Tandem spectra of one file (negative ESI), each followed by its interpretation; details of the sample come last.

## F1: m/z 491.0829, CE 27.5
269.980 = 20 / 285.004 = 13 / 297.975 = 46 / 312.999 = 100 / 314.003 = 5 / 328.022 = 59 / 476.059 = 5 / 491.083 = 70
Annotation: C22H19O13-; most likely C22H20O13 as [M-H]-. No structure assigned. Likely class: Tannins. Confidence 0.99.
Possible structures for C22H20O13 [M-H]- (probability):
3,3'-Di-O-Methylellagic Acid 4'-Glucoside, COc1c(O)cc2c(=O)oc3c(OC)c(OC4OC(CO)C(O)C(O)C4O)cc4c(=O)oc1c2c34 20%
COc1cc2c(=O)oc3c(OC)c(OC4OC(CO)C(O)C(O)C4O)cc4c(=O)oc(c1O)c2c34 (in silico) 3%
COc1c(O)cc2c(=O)oc3c(OC)c(OC4OC(OC)C(O)C(O)C4O)cc4c(=O)oc1c2c34 3%
something else 74%

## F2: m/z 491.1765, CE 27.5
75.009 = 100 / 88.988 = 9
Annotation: Composition C21H31O13-; not identified further. Confidence 0.94.
Annotated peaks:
m/z 88.988 C2HO4-
m/z 75.009 C2H3O3-

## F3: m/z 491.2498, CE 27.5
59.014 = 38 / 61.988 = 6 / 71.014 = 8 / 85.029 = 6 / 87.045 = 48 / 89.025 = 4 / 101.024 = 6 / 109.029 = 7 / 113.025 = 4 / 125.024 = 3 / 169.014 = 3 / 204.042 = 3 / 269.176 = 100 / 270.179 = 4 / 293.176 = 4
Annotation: Best ion formula, uncertain: C23H39O11-. Confidence 0.73.
Annotated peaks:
m/z 269.176 C15H25O4-
m/z 113.025 C5H5O3-
m/z 109.029 C6H5O2-
m/z 101.024 C4H5O3-
m/z 87.045 C4H7O2-
m/z 85.029 C4H5O2-
m/z 71.014 C3H3O2-
m/z 59.014 C2H3O2-

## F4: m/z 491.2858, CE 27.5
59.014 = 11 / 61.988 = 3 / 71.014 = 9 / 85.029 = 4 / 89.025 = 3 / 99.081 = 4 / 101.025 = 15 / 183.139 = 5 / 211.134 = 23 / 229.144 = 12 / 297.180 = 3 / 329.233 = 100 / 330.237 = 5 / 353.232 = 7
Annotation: C24H43O10-; most likely C24H44O10 as [M-H]-. No structure assigned. Likely class: Fatty Acyls. Confidence 0.95.
Possible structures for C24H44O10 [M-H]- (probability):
CCCCCC(O)C(C=CC(O)CCCCCCCC(=O)O)OC1OC(CO)C(O)C(O)C1O (in silico) 11%
something else 89%
Annotated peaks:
m/z 353.232 C20H33O5- loss of C4H10O5
m/z 329.233 C18H33O5- loss of C6H10O5
m/z 229.144 C12H21O4-
m/z 211.134 C12H19O3-
m/z 183.139 C11H19O2-
m/z 101.025 C4H5O3-
m/z 99.081 C6H11O-
m/z 71.014 C3H3O2-
m/z 59.014 C2H3O2-

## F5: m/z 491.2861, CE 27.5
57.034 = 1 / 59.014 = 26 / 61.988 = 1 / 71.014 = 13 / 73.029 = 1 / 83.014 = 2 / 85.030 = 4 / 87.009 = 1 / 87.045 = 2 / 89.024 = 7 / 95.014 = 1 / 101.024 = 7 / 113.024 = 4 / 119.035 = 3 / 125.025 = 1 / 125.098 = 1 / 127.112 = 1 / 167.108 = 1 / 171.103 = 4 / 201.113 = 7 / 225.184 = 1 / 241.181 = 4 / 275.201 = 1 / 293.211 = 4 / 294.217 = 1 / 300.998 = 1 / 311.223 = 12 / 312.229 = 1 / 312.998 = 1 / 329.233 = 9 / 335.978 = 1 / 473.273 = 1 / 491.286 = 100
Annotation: C24H43O10-; most likely C24H44O10 as [M-H]-. No structure assigned. Likely class: Fatty Acyls. Confidence 0.97.
Annotated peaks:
m/z 491.286 C24H43O10- (precursor)
m/z 329.233 C18H33O5- loss of C6H10O5
m/z 311.223 C18H31O4- loss of C6H12O6
m/z 241.181 C14H25O3-
m/z 201.113 C10H17O4-
m/z 171.103 C9H15O3-
m/z 167.108 C10H15O2-
m/z 127.112 C8H15O-
m/z 125.098 C8H13O-
m/z 119.035 C4H7O4-
m/z 113.024 C5H5O3-
m/z 101.024 C4H5O3-
m/z 95.014 C5H3O2-
m/z 89.024 C3H5O3-
m/z 87.045 C4H7O2-
m/z 85.030 C4H5O2-
m/z 83.014 C4H3O2-
m/z 73.029 C3H5O2-
m/z 71.014 C3H3O2-
m/z 59.014 C2H3O2-

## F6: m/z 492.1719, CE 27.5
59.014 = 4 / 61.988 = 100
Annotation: Precursor ion composition C20H30NO13-; no structure assigned.

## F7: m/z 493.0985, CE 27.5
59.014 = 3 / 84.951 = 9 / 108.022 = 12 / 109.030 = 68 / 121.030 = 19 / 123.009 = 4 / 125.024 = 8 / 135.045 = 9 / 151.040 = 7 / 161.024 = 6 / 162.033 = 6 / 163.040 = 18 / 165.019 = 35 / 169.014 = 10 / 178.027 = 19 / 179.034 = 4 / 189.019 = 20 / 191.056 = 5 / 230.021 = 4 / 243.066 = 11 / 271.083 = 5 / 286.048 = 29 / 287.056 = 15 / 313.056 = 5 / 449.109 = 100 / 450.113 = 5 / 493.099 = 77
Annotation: Best ion formula, uncertain: C22H21O13-. Confidence 0.83.
Annotated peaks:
m/z 493.099 C22H21O13- (precursor)
m/z 449.109 C21H21O11- loss of CO2
m/z 313.056 C13H13O9- loss of C9H8O4
m/z 287.056 C15H11O6-
m/z 286.048 C15H10O6-•
m/z 271.083 C12H15O7-
m/z 243.066 C14H11O4-
m/z 191.056 C7H11O6-
m/z 178.027 C9H6O4-•
m/z 169.014 C7H5O5-
m/z 165.019 C8H5O4-
m/z 163.040 C9H7O3-
m/z 161.024 C9H5O3-
m/z 151.040 C8H7O3-
m/z 135.045 C8H7O2-
m/z 125.024 C6H5O3-
m/z 121.030 C7H5O2-
m/z 109.030 C6H5O2-
m/z 108.022 C6H4O2-•

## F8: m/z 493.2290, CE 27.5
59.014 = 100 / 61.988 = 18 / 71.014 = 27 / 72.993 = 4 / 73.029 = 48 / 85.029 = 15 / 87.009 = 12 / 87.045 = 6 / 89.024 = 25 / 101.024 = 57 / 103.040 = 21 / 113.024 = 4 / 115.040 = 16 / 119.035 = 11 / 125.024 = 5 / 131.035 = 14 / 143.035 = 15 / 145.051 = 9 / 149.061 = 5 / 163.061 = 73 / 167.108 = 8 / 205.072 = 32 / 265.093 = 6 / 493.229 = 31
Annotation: Composition C22H37O12-; not identified further. Confidence 1.00.
Annotated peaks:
m/z 493.229 C22H37O12- (precursor)
m/z 265.093 C10H17O8-
m/z 205.072 C8H13O6-
m/z 167.108 C10H15O2-
m/z 163.061 C6H11O5-
m/z 149.061 C9H9O2-
m/z 145.051 C6H9O4-
m/z 143.035 C6H7O4-
m/z 131.035 C5H7O4-
m/z 125.024 C6H5O3-
m/z 119.035 C4H7O4-
m/z 115.040 C5H7O3-
m/z 103.040 C4H7O3-
m/z 101.024 C4H5O3-
m/z 89.024 C3H5O3-
m/z 87.045 C4H7O2-
m/z 87.009 C3H3O3-
m/z 85.029 C4H5O2-
m/z 73.029 C3H5O2-
m/z 71.014 C3H3O2-
m/z 59.014 C2H3O2-

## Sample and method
Source given for the study: Bergenia purpurascens
MS platform: Q Exactive
Project: Reference metabolome of Bergenia purpurascens, several tissues, redundant spectra removed
